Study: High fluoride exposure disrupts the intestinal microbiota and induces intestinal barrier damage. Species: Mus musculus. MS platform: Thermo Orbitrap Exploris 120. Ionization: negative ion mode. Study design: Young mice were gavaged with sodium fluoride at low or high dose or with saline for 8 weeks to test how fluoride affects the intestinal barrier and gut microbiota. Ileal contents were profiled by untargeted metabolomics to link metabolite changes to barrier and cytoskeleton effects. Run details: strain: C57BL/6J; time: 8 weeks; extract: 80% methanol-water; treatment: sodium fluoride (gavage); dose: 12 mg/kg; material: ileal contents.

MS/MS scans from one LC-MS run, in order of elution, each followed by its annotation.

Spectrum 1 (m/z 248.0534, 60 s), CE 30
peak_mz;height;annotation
180.066;1.00;C9H10NO3- (loss of CHNaO2)
202.048;0.20;C9H9NNaO3- (loss of CH2O2)
163.040;0.04;C9H7O3- (loss of CH4NNaO2)
What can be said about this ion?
Composition C10H11NNaO5-; not identified further. This ion alone may not settle the call. (p = 0.97)

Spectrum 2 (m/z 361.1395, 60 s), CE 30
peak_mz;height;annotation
180.066;1.00;C9H10NO3-
163.040;0.05;C9H7O3-
What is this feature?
Composition C18H21N2O6-; not identified further. Likely class: Carboxylic acids and derivatives. (p = 0.99)

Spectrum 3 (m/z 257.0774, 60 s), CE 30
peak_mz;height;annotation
128.035;1.00;C5H6NO3-
239.067;0.63;C10H11N2O5- (loss of H2O)
257.077;0.32;C10H13N2O6- precursor
213.088;0.25;C9H13N2O4- (loss of CO2)
169.098;0.14;C8H13N2O2- (loss of C2O4)
195.077;0.12;C9H11N2O3- (loss of CH2O3)
127.051;0.11;C5H7N2O2-
82.030;0.06;C4H4NO-
109.077;0.05;C6H9N2-
Annotation?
Composition C10H13N2O6-; not identified further. (p = 1.00)

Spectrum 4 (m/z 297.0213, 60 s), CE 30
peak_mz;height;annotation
217.065;1.00;C8H13N2O3S- (loss of SO3)
297.022;0.83;C8H13N2O6S2- precursor
171.059;0.45;C7H11N2OS-
112.937;0.38;HO3S2-
215.997;0.30;C7H6NO5S- (loss of CH7NOS)
233.060;0.26;C8H13N2O4S- (loss of O2S)
80.965;0.18;HO3S-
139.087;0.12;C7H11N2O-
114.055;0.11;C5H8NO2-
183.078;0.09;C8H11N2O3-
96.960;0.05;HO4S-
215.050;0.05;C8H11N2O3S- (loss of H2O3S)
185.055;0.04;
217.092;0.04;
89.024;0.04;
180.067;0.04;
101.024;0.03;
Best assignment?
Likely formula C8H14N2O6S2 ([M-H]-, ion C8H13N2O6S2-). (p = 1.00).
Possible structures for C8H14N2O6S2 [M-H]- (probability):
- 0.22 NC(CSS(=O)(=O)O)C(=O)N1CCCC1C(=O)O (in silico)
- 0.78 not listed

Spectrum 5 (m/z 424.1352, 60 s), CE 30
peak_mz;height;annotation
243.062;1.00;C9H11N2O6-
180.066;0.98;C9H10NO3-
200.056;0.45;C8H10NO5-
110.025;0.17;C5H4NO2-
111.020;0.11;C4H3N2O2-
153.030;0.08;C6H5N2O3-
152.035;0.06;C7H6NO3-
243.030;0.05;
140.035;0.04;C6H6NO3-
Identity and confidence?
Formula C18H23N3O9 ([M-H]-), rings plus double bonds: 9. No structure assigned.

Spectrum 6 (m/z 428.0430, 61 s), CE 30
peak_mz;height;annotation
348.086;1.00;C12H18N3O7S- (loss of SO3)
296.088;0.24;
314.099;0.24;C12H16N3O7-
143.046;0.11;C5H7N2O3-
239.067;0.08;C10H11N2O5-
330.075;0.08;C12H16N3O6S- (loss of H2O4S)
160.007;0.07;C5H6NO3S-
346.069;0.07;
128.035;0.07;C5H6NO3-
428.045;0.06;C12H18N3O10S2- precursor
150.041;0.06;
177.034;0.04;
112.937;0.04;
Best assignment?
Likely formula C12H19N3O10S2 ([M-H]-, ion C12H18N3O10S2-). (p = 0.98).
Possible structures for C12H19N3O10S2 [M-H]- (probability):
- 0.22 CC(=O)NC(CCC(=O)NC(CSS(=O)(=O)O)C(=O)NCC(=O)O)C(=O)O (in silico)
- 0.78 not listed

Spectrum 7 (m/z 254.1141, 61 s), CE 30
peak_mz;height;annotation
74.025;1.00;C2H4NO2-
254.114;0.94;C11H16N3O4- precursor
116.035;0.44;C4H6NO3-
72.045;0.20;C3H6NO-
175.024;0.14;
137.072;0.13;C7H9N2O-
180.066;0.11;C9H10NO3- (loss of C2H6N2O)
154.014;0.06;C6H4NO4-
Identity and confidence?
Best ion formula, uncertain: C11H16N3O4-. (p = 0.69)

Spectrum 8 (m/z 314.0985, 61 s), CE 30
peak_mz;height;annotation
128.035;1.00;C5H6NO3-
185.056;0.43;C7H9N2O4-
167.046;0.18;C7H7N2O3-
314.099;0.16;C12H16N3O7- precursor
146.046;0.11;C5H8NO4-
270.109;0.08;C11H16N3O5- (loss of CO2)
199.073;0.05;C8H11N2O4-
198.088;0.04;C8H12N3O3-
141.066;0.04;
252.099;0.03;
Best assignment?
Composition C12H16N3O7-; not identified further. (p = 0.99)

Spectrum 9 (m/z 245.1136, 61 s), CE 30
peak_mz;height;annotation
245.113;1.00;C10H17N2O5- precursor
201.124;0.63;C9H17N2O3- (loss of CO2)
129.103;0.61;C6H13N2O-
115.003;0.55;C4H3O4-
129.067;0.48;C5H9N2O2-
130.087;0.25;C6H12NO2-
88.040;0.21;C3H6NO2-
227.103;0.20;C10H15N2O4- (loss of H2O)
163.007;0.19;
116.072;0.16;C5H10NO2-
203.103;0.16;C8H15N2O4- (loss of C2H2O)
130.051;0.13;C5H8NO3-
183.114;0.13;C9H15N2O2- (loss of CH2O3)
80.965;0.10;
71.014;0.10;C3H3O2-
201.089;0.08;
110.024;0.07;C5H4NO2-
157.134;0.05;C8H17N2O- (loss of C2O4)
58.030;0.05;C2H4NO-
128.036;0.04;C5H6NO3-
116.035;0.04;C4H6NO3-
240.790;0.04;
What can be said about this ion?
Likely formula C10H18N2O5 ([M-H]-, ion C10H17N2O5-). (p = 0.94).
Possible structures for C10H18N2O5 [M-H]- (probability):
- 0.25 Ile-Asp, CCC(C)C(N)C(=O)NC(CC(=O)O)C(=O)O
- 0.19 Leu-Asp, CC(C)CC(N)C(=O)NC(CC(=O)O)C(=O)O
- 0.56 not listed

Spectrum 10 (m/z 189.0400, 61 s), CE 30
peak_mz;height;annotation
129.019;1.00;C5H5O4- (loss of C2H4O2)
189.040;0.39;C7H9O6- precursor
174.017;0.23;C6H6O6-•
144.958;0.13;
99.009;0.09;C4H3O3- (loss of C3H6O3)
113.996;0.06;
100.953;0.05;
101.035;0.04;
145.026;0.03;
Annotation?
Composition C7H9O6-; not identified further. (p = 1.00)

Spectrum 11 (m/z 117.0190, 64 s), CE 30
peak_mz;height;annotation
73.029;1.00;C3H5O2- (loss of CO2)
117.019;0.87;C4H5O4- precursor
99.009;0.12;C4H3O3- (loss of H2O)
Which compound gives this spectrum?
Likely formula C4H6O4 ([M-H]-, ion C4H5O4-). (p = 1.00).
Possible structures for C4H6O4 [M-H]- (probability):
- 0.31 Succinic acid, O=C(O)CCC(=O)O
- 0.69 not listed

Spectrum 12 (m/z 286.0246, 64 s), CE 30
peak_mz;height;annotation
145.992;1.00;C4H4NO3S-
165.041;0.95;C6H5N4O2-
139.026;0.93;C4H3N4O2-
130.008;0.67;C3H4N3OS-
167.021;0.64;C5H3N4O3-
96.020;0.59;C3H2N3O-
57.976;0.28;CNS-
122.036;0.21;C5H4N3O-
102.986;0.17;C3H3O2S-
171.078;0.15;
112.004;0.12;C4H2NO3-
173.013;0.11;C4H5N4O2S-
243.017;0.09;
200.177;0.09;
156.024;0.08;C5H6N3OS-
155.987;0.08;C4H2N3O2S-
185.039;0.07;
258.029;0.07;C7H8N5O4S- (loss of CO)
80.965;0.06;HO3S-
209.032;0.06;
102.002;0.06;C3H4NOS-
199.029;0.06;C6H7N4O2S- (loss of C2HNO3)
Which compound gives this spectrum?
Best formula C8H9N5O5S as [M-H]-; not identified further.

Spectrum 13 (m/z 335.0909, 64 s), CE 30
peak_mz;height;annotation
257.059;1.00;C10H13N2O4S- (loss of C2H6O3)
128.035;0.81;C5H6NO3-
206.049;0.74;C7H12NO4S-
200.080;0.54;C8H12N2O4-•
271.093;0.51;C11H15N2O6- (loss of CH4OS)
146.046;0.47;C5H8NO4-
335.091;0.46;C12H19N2O7S- precursor
244.070;0.37;C9H12N2O6-•
227.104;0.19;C10H15N2O4-
320.067;0.18;C11H16N2O7S-•
267.073;0.17;
193.061;0.17;C9H9N2O3-
102.055;0.12;C4H8NO2-
188.039;0.11;C7H10NO3S-
276.078;0.11;C10H16N2O5S-•
291.102;0.11;C11H19N2O5S- (loss of CO2)
142.051;0.09;C6H8NO3-
267.093;0.08;
59.014;0.06;C2H3O2-
222.973;0.06;
141.104;0.04;
135.031;0.04;
Best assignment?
Likely formula C12H20N2O7S ([M-H]-, ion C12H19N2O7S-). (p = 1.00).
Possible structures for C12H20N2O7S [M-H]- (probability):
- 0.18 CC(=O)NC(CCS(C)=O)C(=O)NC(CCC(=O)O)C(=O)O (in silico)
- 0.82 not listed

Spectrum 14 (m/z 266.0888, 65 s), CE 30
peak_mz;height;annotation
150.042;1.00;C5H4N5O-
151.046;0.68;
135.031;0.59;C5H3N4O-
266.089;0.19;C10H12N5O4- precursor
177.061;0.11;
176.057;0.07;C7H6N5O- (loss of C3H6O3)
221.980;0.04;
Annotation?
Likely formula C10H13N5O4 ([M-H]-, ion C10H12N5O4-). (p = 1.00).
Possible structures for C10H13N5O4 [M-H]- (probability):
- 0.30 2'-Deoxyguanosine, N=c1nc(O)c2ncn(C3CC(O)C(CO)O3)c2[nH]1
- 0.03 Nc1nc2nn(C3CC(O)C(CO)O3)cc2c(=O)[nH]1
- 0.67 not listed

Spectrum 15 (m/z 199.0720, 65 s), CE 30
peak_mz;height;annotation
199.072;1.00;C8H11N2O4- precursor
155.082;0.68;C7H11N2O2- (loss of CO2)
127.051;0.08;C5H7N2O2- (loss of C3H4O2)
88.040;0.08;C3H6NO2-
82.030;0.05;C4H4NO-
99.056;0.05;C4H7N2O-
127.087;0.03;C6H11N2O- (loss of C2O3)
136.007;0.02;
Best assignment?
Composition C8H11N2O4-; not identified further. (p = 1.00)

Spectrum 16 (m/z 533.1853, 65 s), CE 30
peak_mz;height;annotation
266.089;1.00;C10H12N5O4-
150.042;0.08;C5H4N5O-
Identity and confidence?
Composition C20H25N10O8-; not identified further. (p = 0.98)

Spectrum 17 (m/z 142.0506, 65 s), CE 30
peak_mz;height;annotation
100.040;1.00;C4H6NO2- (loss of C2H2O)
142.051;0.37;C6H8NO3- precursor
98.061;0.18;C5H8NO- (loss of CO2)
58.030;0.06;C2H4NO- (loss of C4H4O2)
41.003;0.03;
Which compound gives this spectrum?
Likely formula C6H9NO3 ([M-H]-, ion C6H8NO3-). (p = 0.99).
Possible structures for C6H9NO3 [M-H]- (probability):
- 0.18 1-acetylazetidine-2-carboxylic acid, CC(=O)N1CCC1C(=O)O
- 0.06 1-acetamidocyclopropane-1-carboxylic acid, CC(=O)NC1(C(=O)O)CC1
- 0.04 2-acetamidobut-2-enoic acid, CC=C(NC(C)=O)C(=O)O
- 0.72 not listed

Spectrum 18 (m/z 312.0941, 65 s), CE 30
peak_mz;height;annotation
266.089;1.00;C10H12N5O4- (loss of CH2O2)
130.051;0.51;C5H8NO3-
150.042;0.14;C5H4N5O-
268.130;0.12;
214.018;0.11;
181.062;0.09;C8H9N2O3-
181.033;0.08;
267.947;0.05;
84.008;0.05;C3H2NO2-
80.965;0.05;
147.091;0.04;
Best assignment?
Composition C11H14N5O6-; not identified further. (p = 0.99)

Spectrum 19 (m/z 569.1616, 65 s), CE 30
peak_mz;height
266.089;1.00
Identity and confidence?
Composition C20H26ClN10O8-; not identified further. This ion alone may not settle the call. (p = 0.96)

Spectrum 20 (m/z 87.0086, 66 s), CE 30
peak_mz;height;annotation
87.009;1.00;C3H3O3- precursor
43.019;0.07;C2H3O- (loss of CO2)
41.003;0.02;C2HO- (loss of CH2O2)
59.014;0.01;C2H3O2- (loss of CO)
41.998;0.01;
What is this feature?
Composition C3H3O3-; not identified further. (p = 1.00)

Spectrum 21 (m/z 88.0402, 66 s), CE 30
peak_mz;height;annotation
88.040;1.00;C3H6NO2- precursor
43.019;0.22;C2H3O- (loss of CH3NO)
60.993;0.04;
59.014;0.02;C2H3O2- (loss of CH3N)
41.003;0.02;C2HO- (loss of CH5NO)
71.014;0.02;C3H3O2- (loss of NH3)
44.014;0.01;
Identity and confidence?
Composition C3H6NO2-; not identified further. (p = 1.00)

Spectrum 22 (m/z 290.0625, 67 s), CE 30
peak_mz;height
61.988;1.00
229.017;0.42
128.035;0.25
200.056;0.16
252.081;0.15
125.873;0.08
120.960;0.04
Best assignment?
No annotation.

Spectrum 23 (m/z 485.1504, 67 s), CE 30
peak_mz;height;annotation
341.108;1.00;C12H21O11-
179.056;0.24;C6H11O6-
101.024;0.15;C4H5O3-
161.045;0.14;C6H9O5-
383.118;0.13;C14H23O12-
89.024;0.13;C3H5O3-
485.148;0.10;C18H29O15- precursor
323.098;0.10;C12H19O10-
57.035;0.09;C3H5O-
119.035;0.09;C4H7O4-
113.024;0.08;C5H5O3-
59.014;0.08;C2H3O2-
143.035;0.07;C6H7O4-
99.045;0.07;C5H7O2-
87.009;0.06;C3H3O3-
125.024;0.05;C6H5O3-
71.014;0.05;C3H3O2-
423.149;0.03;
Annotation?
Composition C18H29O15-; not identified further. (p = 1.00)

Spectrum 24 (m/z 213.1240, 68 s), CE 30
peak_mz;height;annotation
213.124;1.00;C10H17N2O3- precursor
169.134;0.16;C9H17N2O- (loss of CO2)
181.000;0.16;
170.020;0.07;
111.020;0.07;C4H3N2O2-
137.994;0.06;
116.071;0.06;C5H10NO2- (loss of C5H7NO)
126.056;0.05;C6H8NO2- (loss of C4H9NO)
169.098;0.04;C8H13N2O2- (loss of C2H4O)
113.035;0.04;C4H5N2O2-
151.051;0.03;C7H7N2O2- (loss of C3H10O)
128.035;0.03;C5H6NO3- (loss of C5H11N)
196.061;0.02;
152.072;0.02;C8H10NO2- (loss of C2H7NO)
126.044;0.01;
142.087;0.01;C7H12NO2- (loss of C3H5NO)
68.051;0.01;C4H6N-
167.119;0.01;C9H15N2O- (loss of CH2O2)
170.139;0.01;
100.077;0.01;C5H10NO-
195.041;0.01;
114.055;0.01;C5H8NO2- (loss of C5H9NO)
What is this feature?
Composition C10H17N2O3-; not identified further. (p = 1.00)

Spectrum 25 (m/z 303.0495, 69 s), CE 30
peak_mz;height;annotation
267.072;1.00;C10H11N4O5- (loss of HCl)
151.026;0.16;C5H3N4O2-
235.072;0.04;
89.024;0.03;
Which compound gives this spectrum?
Likely formula C10H12N4O5 ([M+Cl]-, ion C10H12ClN4O5-). (p = 0.99).
Possible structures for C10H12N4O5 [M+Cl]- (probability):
- 0.18 O=c1[nH]c(=O)c2ncn(C3CC(O)C(CO)O3)c2[nH]1
- 0.09 O=c1[nH]c(=O)n(C2CC(O)C(CO)O2)c2nc[nH]c12
- 0.06 xanthosine, O=c1nc(O)c2c(ncn2C2CC(O)C(CO)O2)[nH]1
- 0.04 O=c1c2ncn(C3CC(O)C(CO)O3)c2ncn1O
- 0.04 O=c1[nH]c2ncn(C3CC(O)C(CO)O3)c(=O)c2[nH]1
- 0.59 not listed
